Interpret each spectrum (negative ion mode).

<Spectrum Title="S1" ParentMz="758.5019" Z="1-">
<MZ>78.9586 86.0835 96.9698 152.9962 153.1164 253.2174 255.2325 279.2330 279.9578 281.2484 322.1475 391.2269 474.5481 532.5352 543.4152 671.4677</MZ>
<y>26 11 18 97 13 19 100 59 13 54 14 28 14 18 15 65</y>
<label>"O3P-" "" "H2O4P-" "C3H6O5P-" "" "C16H29O2-" "C16H31O2-" "C18H31O2-" "" "C18H33O2-" "" "" "" "" "" "C37H68O8P- (loss of C3H5NO2)"</label>
</Spectrum>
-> PS 16:0_18:2, C40H74NO10P, [M-H]-; phosphatidylserine by its class-specific fragments. Chain lengths come from the fragments; sn-positions and double-bond positions are open.

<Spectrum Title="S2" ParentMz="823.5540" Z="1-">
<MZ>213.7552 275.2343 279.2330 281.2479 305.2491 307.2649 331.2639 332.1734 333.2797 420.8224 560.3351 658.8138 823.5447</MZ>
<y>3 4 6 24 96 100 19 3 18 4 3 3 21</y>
<label>"" "" "C18H31O2-" "C18H33O2-" "C20H33O2-" "C20H35O2-" "C22H35O2-" "" "C22H37O2-" "" "" "" "C46H80O10P- (precursor)"</label>
</Spectrum>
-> Ion C46H80O10P-, likely [M-H]- of C46H81O10P; structure open. Class: Glycerophospholipids. Estimated probability 0.96.

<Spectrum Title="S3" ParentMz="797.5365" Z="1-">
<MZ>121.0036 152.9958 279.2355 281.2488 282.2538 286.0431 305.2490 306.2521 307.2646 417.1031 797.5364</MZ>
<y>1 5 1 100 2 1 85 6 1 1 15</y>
<label>"" "C3H6O5P-" "" "C18H33O2-" "" "" "C20H33O2-" "" "" "" "C44H78O10P- (precursor)"</label>
</Spectrum>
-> Fragments are those of a phosphatidylglycerol (or its isomer BMP). Mass fits PG 18:1_20:3, C44H79O10P, as [M-H]-.

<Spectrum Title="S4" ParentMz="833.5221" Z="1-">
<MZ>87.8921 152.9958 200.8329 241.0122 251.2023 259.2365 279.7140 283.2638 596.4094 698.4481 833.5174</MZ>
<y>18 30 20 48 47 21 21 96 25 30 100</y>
<label>"" "C3H6O5P-" "" "C6H10O8P-" "C16H27O2-" "" "" "C18H35O2-" "" "" "C43H78O13P- (precursor)"</label>
</Spectrum>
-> Lipid: PI 16:2_18:0 (C43H79O13P, [M-H]-). Chain lengths come from the fragments; sn-positions and double-bond positions are open.

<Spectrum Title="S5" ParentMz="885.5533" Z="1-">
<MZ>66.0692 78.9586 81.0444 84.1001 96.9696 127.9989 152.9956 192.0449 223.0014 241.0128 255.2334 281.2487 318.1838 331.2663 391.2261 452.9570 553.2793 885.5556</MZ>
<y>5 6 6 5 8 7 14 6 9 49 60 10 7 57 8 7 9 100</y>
<label>"" "O3P-" "" "" "H2O4P-" "" "C3H6O5P-" "" "C6H8O7P-" "C6H10O8P-" "C16H31O2-" "C18H33O2-" "C19H26O4-•" "" "C19H36O6P-" "" "C25H46O11P-" "C47H82O13P- (precursor)"</label>
</Spectrum>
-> Level 3: PI 16:0_22:4 | C47H83O13P | [M-H]-.

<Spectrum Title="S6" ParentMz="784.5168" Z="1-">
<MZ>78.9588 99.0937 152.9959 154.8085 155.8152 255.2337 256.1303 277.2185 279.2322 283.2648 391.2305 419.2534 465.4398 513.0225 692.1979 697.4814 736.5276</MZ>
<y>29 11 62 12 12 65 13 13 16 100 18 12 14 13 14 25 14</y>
<label>"O3P-" "" "C3H6O5P-" "" "" "C16H31O2-" "" "C18H29O2-" "C18H31O2-" "C18H35O2-" "C29H29N-•" "" "" "" "" "C39H70O8P- (loss of C3H5NO2)" ""</label>
</Spectrum>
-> [M-H]- of PS 18:0_18:3, C42H76NO10P (rule-based lipid annotation).

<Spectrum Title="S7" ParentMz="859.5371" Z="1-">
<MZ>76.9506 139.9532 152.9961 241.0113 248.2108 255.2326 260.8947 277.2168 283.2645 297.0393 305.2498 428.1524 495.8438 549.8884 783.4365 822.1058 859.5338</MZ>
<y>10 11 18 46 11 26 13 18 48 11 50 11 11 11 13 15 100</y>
<label>"" "" "C3H6O5P-" "C6H10O8P-" "" "C16H31O2-" "" "C18H29O2-" "C18H35O2-" "" "C20H33O2-" "" "" "" "" "" "C45H80O13P- (precursor)"</label>
</Spectrum>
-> Fragments are those of a phosphatidylinositol. Mass fits PI 36:3, C45H81O13P, as [M-H]-.

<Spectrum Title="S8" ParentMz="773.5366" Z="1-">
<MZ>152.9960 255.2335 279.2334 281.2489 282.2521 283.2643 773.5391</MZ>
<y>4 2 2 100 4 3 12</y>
<label>"C3H6O5P-" "" "" "C18H33O2-" "" "" "C42H78O10P- (precursor)"</label>
</Spectrum>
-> Lipid: PG 18:1_18:1 (C42H79O10P, [M-H]-).

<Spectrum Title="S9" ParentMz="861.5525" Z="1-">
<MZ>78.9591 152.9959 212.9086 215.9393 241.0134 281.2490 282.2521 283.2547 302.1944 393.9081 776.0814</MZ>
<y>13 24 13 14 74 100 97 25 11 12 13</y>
<label>"O3P-" "C3H6O5P-" "" "" "" "C18H33O2-" "" "" "" "" ""</label>
</Spectrum>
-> phosphatidylinositol; PI 18:1_18:1; C45H83O13P; [M-H]-.

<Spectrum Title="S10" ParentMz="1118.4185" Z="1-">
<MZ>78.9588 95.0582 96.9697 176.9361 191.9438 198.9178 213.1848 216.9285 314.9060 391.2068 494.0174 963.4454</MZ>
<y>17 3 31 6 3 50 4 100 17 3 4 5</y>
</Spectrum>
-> Unknown.

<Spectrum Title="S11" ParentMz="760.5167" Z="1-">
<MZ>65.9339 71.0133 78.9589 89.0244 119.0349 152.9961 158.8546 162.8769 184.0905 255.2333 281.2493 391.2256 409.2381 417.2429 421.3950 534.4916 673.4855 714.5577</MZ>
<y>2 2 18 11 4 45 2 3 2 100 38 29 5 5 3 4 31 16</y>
<label>"" "" "O3P-" "C3H5O3-" "" "C3H6O5P-" "" "" "" "C16H31O2-" "C18H33O2-" "C19H36O6P-" "" "" "" "" "" ""</label>
</Spectrum>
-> PS 16:0_18:1, C40H76NO10P, [M-H]-; phosphatidylserine by its class-specific fragments.

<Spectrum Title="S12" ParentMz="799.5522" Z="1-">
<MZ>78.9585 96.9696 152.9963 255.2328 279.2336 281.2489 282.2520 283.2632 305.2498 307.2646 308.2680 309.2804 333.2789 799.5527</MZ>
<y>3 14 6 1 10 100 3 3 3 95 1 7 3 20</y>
<label>"" "H2O4P-" "C3H6O5P-" "" "C18H31O2-" "C18H33O2-" "" "" "" "C20H35O2-" "" "C20H37O2-" "" "C44H80O10P- (precursor)"</label>
</Spectrum>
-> Fragments are those of a phosphatidylglycerol (or its isomer BMP). Mass fits PG 18:1_20:2, C44H81O10P, as [M-H]-. Double-bond positions are not determined.

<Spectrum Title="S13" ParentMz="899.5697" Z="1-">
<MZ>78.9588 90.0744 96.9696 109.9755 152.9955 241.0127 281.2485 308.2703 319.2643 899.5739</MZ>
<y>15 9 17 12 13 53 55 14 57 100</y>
<label>"O3P-" "" "H2O4P-" "" "C3H6O5P-" "C6H10O8P-" "C18H33O2-" "" "C21H35O2-" "C48H84O13P- (precursor)"</label>
</Spectrum>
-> [M-H]- of PI 18:1_21:3, C48H85O13P (rule-based lipid annotation).

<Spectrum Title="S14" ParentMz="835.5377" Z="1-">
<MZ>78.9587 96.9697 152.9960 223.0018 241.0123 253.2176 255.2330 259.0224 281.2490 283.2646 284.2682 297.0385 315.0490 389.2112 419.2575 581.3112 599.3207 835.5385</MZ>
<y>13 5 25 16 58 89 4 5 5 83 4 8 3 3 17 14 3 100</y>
<label>"O3P-" "H2O4P-" "C3H6O5P-" "C6H8O7P-" "C6H10O8P-" "C16H29O2-" "C16H31O2-" "C6H12O9P-" "C18H33O2-" "C18H35O2-" "" "C9H14O9P-" "" "" "" "C27H50O11P-" "" "C43H80O13P- (precursor)"</label>
</Spectrum>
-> phosphatidylinositol; PI 16:1_18:0; C43H81O13P; [M-H]-.

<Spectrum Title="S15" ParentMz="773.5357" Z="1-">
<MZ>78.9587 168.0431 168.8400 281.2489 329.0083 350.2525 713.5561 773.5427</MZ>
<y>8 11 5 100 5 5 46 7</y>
<label>"O3P-" "C8H8O4-•" "" "C18H33O2-" "" "" "" "C42H78O10P- (precursor)"</label>
</Spectrum>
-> Ion C42H78O10P-, likely [M-H]- of C42H79O10P; structure open. Class: Glycerophospholipids. Estimated probability 0.97.

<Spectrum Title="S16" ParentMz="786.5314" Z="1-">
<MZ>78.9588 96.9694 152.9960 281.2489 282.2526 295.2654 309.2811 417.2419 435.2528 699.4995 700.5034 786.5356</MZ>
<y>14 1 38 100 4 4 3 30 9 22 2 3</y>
<label>"O3P-" "" "C3H6O5P-" "C18H33O2-" "" "" "" "" "C21H40O7P-" "C39H72O8P- (loss of C3H5NO2)" "" "C42H77NO10P- (precursor)"</label>
</Spectrum>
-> Level 3: PS 18:1_18:1 | C42H78NO10P | [M-H]-. Chain lengths come from the fragments; sn-positions and double-bond positions are open.

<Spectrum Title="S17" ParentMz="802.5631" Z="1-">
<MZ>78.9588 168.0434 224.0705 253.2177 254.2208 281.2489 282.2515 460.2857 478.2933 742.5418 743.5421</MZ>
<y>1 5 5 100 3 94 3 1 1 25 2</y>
<label>"" "C4H11NO4P-" "C7H15NO5P-" "C16H29O2-" "" "C18H33O2-" "" "" "" "C41H77NO8P- (loss of C2H4O2)" ""</label>
</Spectrum>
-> [M+HCOO]- of PC 16:1_18:1, C42H80NO8P (rule-based lipid annotation). Chain lengths come from the fragments; sn-positions and double-bond positions are open.

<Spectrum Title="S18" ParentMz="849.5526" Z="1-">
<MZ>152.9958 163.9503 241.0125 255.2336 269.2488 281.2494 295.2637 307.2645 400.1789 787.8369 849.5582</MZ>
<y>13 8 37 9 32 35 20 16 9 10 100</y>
<label>"C3H6O5P-" "" "C6H10O8P-" "C16H31O2-" "C17H33O2-" "C18H33O2-" "C19H35O2-" "C20H35O2-" "" "" "C44H82O13P- (precursor)"</label>
</Spectrum>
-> Lipid: PI 17:0_18:1 (C44H83O13P, [M-H]-).

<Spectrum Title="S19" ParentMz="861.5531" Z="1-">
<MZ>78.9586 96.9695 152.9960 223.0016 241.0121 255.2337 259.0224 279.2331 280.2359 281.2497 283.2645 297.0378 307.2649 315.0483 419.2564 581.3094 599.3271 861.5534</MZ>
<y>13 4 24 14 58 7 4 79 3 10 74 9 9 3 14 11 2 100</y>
<label>"O3P-" "H2O4P-" "C3H6O5P-" "C6H8O7P-" "C6H10O8P-" "C16H31O2-" "C6H12O9P-" "C18H31O2-" "" "C18H33O2-" "C18H35O2-" "C9H14O9P-" "C20H35O2-" "" "C21H40O6P-" "C27H50O11P-" "" "C45H82O13P- (precursor)"</label>
</Spectrum>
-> Head-group and chain ions give phosphatidylinositol: PI 18:0_18:2, C45H83O13P, [M-H]-.

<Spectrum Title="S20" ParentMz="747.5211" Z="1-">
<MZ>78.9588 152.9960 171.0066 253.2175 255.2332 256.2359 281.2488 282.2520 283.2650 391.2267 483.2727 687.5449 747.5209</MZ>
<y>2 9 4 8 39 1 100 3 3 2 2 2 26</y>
<label>"" "C3H6O5P-" "" "C16H29O2-" "C16H31O2-" "" "C18H33O2-" "" "" "" "" "" "C40H76O10P- (precursor)"</label>
</Spectrum>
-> Fragments are those of a phosphatidylglycerol (or its isomer BMP). Mass fits PG 16:0_18:1, C40H77O10P, as [M-H]-.

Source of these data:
Organism: Homo sapiens
Instrument: Thermo Q Exactive Orbitrap
Run details: material: LNCaP AI cells; extract: butanol-methanol (1:1); strain: LNCaP AI; method: negative polarity, reversed-phase C18; chromatography: Reversed phase; Acquity CSH C18 (100 x 2.1mm, 1.7um)
Study: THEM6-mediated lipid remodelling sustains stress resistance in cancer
